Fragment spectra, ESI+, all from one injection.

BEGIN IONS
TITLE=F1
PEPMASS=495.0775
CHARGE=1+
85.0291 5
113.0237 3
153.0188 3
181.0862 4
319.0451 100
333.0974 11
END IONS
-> Ion formula C21H19O14+; adduct and structure open. Class: Flavonoids. (p = 1.00). Retention time: 4.5 min.
Fragment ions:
  m/z 333.0974 C17H17O7+
  m/z 319.0451 C15H11O8+
  m/z 181.0862 C10H13O3+
  m/z 85.0291 C4H5O2+

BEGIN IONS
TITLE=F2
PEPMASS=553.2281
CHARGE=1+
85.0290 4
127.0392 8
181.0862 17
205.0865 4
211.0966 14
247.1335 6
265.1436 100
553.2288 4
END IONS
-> Best ion formula, uncertain: C27H37O12+. (p = 0.80). Retention time: 5.3 min.
Fragment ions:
  m/z 553.2288 precursor
  m/z 265.1436 C15H21O4+
  m/z 247.1335 C15H19O3+
  m/z 211.0966 C11H15O4+
  m/z 181.0862 C10H13O3+
  m/z 127.0392 C6H7O3+

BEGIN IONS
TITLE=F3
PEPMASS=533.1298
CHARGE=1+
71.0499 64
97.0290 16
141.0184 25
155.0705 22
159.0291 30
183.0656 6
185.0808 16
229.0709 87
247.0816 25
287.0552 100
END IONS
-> Ion formula C25H25O13+; adduct and structure open. Class: Flavonoids. (p = 0.99). Retention time: 6.2 min.
Fragment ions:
  m/z 287.0552 C15H11O6+
  m/z 247.0816 C10H15O7+
  m/z 229.0709 C10H13O6+
  m/z 185.0808 C9H13O4+
  m/z 183.0656 C9H11O4+
  m/z 159.0291 C6H7O5+
  m/z 155.0705 C8H11O3+
  m/z 141.0184 C6H5O4+
  m/z 97.0290 C5H5O2+
  m/z 71.0499 C4H7O+

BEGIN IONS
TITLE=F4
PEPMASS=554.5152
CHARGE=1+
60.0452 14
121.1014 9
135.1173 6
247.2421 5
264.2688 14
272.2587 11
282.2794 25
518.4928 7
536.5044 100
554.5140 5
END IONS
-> Ion formula C34H68NO4+; adduct and structure open. Class: Sphingolipids. (p = 1.00). Retention time: 7.9 min.
Fragment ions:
  m/z 554.5140 precursor
  m/z 536.5044 C34H66NO3+
  m/z 518.4928 C34H64NO2+
  m/z 282.2794 C18H36NO+
  m/z 272.2587 C16H34NO2+
  m/z 264.2688 C18H34N+
  m/z 247.2421 C18H31+
  m/z 135.1173 C10H15+
  m/z 121.1014 C9H13+
  m/z 60.0452 C2H6NO+

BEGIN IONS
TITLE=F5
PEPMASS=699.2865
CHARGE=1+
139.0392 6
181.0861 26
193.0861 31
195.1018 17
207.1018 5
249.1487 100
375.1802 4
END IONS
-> Level 4: C33H46O16 | [M+H]+. Retention time: 6.2 min.
Fragment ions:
  m/z 375.1802 C21H27O6+
  m/z 249.1487 C15H21O3+
  m/z 207.1018 C12H15O3+
  m/z 195.1018 C11H15O3+
  m/z 193.0861 C11H13O3+
  m/z 181.0861 C10H13O3+
  m/z 139.0392 C7H7O3+

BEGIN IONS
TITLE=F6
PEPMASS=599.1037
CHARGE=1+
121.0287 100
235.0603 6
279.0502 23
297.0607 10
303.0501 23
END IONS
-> Ion formula C28H23O15+; adduct and structure open. Class: Flavonoids. (p = 1.00). Retention time: 5.4 min.
Fragment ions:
  m/z 303.0501 C15H11O7+
  m/z 297.0607 C13H13O8+
  m/z 279.0502 C13H11O7+
  m/z 235.0603 C12H11O5+
  m/z 121.0287 C7H5O2+

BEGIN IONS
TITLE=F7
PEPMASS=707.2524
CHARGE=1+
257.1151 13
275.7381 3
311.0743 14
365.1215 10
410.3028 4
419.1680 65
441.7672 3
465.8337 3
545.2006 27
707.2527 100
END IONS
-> Likely formula C32H44O16 ([M+Na]+, ion C32H44NaO16+). (p = 0.99). Retention time: 4.7 min.
Fragment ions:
  m/z 707.2527 precursor
  m/z 545.2006 C26H34NaO11+
  m/z 419.1680 C20H28NaO8+
  m/z 365.1215 C16H22NaO8+
  m/z 311.0743 C12H16NaO8+
  m/z 257.1151 C14H18NaO3+

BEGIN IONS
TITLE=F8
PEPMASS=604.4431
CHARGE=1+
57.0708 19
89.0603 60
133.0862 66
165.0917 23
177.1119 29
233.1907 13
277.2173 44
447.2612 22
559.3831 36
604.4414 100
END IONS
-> Likely formula C32H58O9 ([M+NH4]+, ion C32H62NO9+). Class: Benzene and substituted derivatives. (p = 0.94). Retention time: 8.2 min.
Fragment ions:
  m/z 604.4414 precursor
  m/z 559.3831 C30H55O9+
  m/z 447.2612 C22H39O9+
  m/z 277.2173 C18H29O2+
  m/z 233.1907 C16H25O+
  m/z 165.0917 C10H13O2+
  m/z 57.0708 C4H9+
Structure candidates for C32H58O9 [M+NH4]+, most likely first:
  0.18 CCOCCOCCOCCOCCOCCOCCOCCOCCOc1ccc(C(C)(C)CC(C)(C)C)cc1 (in silico)
  0.82 other

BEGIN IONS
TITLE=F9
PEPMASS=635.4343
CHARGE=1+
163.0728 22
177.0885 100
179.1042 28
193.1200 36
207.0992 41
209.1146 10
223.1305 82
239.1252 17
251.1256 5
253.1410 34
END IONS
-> Unassigned. Retention time: 8.0 min.

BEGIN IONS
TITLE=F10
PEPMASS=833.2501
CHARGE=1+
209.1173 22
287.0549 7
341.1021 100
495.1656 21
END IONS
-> Likely formula C39H44O20 ([M+H]+, ion C39H45O20+). (p = 0.92). Retention time: 5.6 min.
Fragment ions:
  m/z 495.1656 C27H27O9+
  m/z 341.1021 C19H17O6+
  m/z 287.0549 C15H11O6+
  m/z 209.1173 C12H17O3+

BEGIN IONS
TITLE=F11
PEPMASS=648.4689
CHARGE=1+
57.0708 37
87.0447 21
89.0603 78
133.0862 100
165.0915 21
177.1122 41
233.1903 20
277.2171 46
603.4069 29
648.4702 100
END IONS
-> Likely formula C34H62O10 ([M+NH4]+, ion C34H66NO10+). Class: Benzene and substituted derivatives. (p = 0.95). Retention time: 8.2 min.
Fragment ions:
  m/z 648.4702 precursor
  m/z 277.2171 C18H29O2+
  m/z 233.1903 C16H25O+
  m/z 165.0915 C10H13O2+
  m/z 87.0447 C4H7O2+
  m/z 57.0708 C4H9+
Structure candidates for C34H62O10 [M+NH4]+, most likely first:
  0.19 CCOCCOCCOCCOCCOCCOCCOCCOCCOCCOc1ccc(C(C)(C)CC(C)(C)C)cc1 (in silico)
  0.81 other

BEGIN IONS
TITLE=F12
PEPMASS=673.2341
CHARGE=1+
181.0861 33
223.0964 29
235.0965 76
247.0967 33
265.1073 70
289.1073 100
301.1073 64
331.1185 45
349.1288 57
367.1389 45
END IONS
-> Best ion formula, uncertain: C30H41O17+. (p = 0.60). Retention time: 4.8 min.
Fragment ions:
  m/z 367.1389 C18H23O8+
  m/z 349.1288 C18H21O7+
  m/z 331.1185 C18H19O6+
  m/z 301.1073 C17H17O5+
  m/z 289.1073 C16H17O5+
  m/z 265.1073 C14H17O5+
  m/z 247.0967 C14H15O4+
  m/z 235.0965 C13H15O4+
  m/z 223.0964 C12H15O4+
  m/z 181.0861 C10H13O3+

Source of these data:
Organism: Melaleuca alternifolia
Acquired on: Orbitrap Fusion
Study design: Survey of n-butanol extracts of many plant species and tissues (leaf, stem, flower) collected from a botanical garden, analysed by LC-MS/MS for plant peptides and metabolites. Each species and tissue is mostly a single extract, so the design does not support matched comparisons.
Material: leaf
Setting: botanical garden, adult live plants
Title: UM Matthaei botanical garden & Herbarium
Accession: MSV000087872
